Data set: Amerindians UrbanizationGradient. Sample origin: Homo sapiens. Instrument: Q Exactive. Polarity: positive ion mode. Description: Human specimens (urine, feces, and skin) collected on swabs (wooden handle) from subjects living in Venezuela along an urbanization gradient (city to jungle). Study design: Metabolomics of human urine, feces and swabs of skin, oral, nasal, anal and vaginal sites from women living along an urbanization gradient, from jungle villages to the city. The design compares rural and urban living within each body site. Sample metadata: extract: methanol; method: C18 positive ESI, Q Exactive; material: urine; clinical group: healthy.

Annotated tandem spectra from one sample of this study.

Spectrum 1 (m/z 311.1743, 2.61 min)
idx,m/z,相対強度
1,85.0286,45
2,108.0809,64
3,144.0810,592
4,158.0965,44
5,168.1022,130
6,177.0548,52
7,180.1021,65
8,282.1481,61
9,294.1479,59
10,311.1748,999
The ion is best explained as C19H23N2O2+.

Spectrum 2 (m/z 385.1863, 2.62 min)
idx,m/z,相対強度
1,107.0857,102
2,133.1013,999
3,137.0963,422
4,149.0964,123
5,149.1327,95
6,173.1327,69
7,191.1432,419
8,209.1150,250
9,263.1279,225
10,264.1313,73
Ion C19H29O8+, likely [M+H]+ of C19H28O8; structure open. Likely class: Fatty Acyls.
Possible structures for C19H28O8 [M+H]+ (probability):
  CC1=CC(=O)CC(C)(C)C1C=CC(C)OC1OC(C(=O)O)C(O)C(O)C1O (in silico) (0.13)
  none of these (0.87)

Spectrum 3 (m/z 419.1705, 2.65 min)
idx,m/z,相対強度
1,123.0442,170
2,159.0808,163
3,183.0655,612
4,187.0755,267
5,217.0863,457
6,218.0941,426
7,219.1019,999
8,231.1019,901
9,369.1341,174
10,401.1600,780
Ion C22H27O8+, likely [M+H]+ of C22H26O8; structure open.
Possible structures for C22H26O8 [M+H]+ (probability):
  syringaresinol, COc1cc(C2OCC3C(c4cc(OC)c(O)c(OC)c4)OCC23)cc(OC)c1O (0.30)
  COc1cc2c(c(OC)c1O)C1c3c(cc(OC)c(O)c3OC)OCC(C2)C1CO (0.08)
  COc1cc2c(c(OC)c1O)OCC1Cc3cc(OC)c(O)c(OC)c3C2C1CO (0.04)
  none of these (0.58)

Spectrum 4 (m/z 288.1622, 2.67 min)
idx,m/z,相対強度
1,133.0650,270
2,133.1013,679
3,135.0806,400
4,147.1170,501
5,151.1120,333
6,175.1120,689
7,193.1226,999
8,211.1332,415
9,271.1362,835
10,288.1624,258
Formula only (level 4): ion C14H26NO3S+; adduct uncertain.

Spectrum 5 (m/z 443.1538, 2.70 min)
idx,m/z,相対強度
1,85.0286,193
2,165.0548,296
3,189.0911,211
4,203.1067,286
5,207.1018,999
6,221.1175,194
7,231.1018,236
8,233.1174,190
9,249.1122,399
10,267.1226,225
The ion is C20H27O11+.

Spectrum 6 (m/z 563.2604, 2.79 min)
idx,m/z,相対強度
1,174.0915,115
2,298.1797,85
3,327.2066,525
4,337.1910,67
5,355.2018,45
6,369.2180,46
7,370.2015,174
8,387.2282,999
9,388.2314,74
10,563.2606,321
Fragments: 387.2282 C22H31N2O4+, 370.2015 C22H28NO4+, 327.2066 C20H27N2O2+. Ion C28H39N2O10+, likely [M+H]+ of C28H38N2O10; structure open.

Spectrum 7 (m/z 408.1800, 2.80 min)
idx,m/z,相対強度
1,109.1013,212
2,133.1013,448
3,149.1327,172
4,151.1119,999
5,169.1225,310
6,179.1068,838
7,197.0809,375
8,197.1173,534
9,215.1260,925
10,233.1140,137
Fragment formulas: 179.1068 C11H15O2+, 151.1119 C10H15O+. Ion C17H23FN7O4+; neutral C17H22FN7O4, RDBE 10; structure open.

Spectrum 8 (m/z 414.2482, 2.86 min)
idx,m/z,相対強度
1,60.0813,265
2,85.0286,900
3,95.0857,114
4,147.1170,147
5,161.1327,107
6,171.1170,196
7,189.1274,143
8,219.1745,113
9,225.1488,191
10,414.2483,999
Ion C21H36NO7+, likely [M+H]+ of C21H35NO7; structure open.
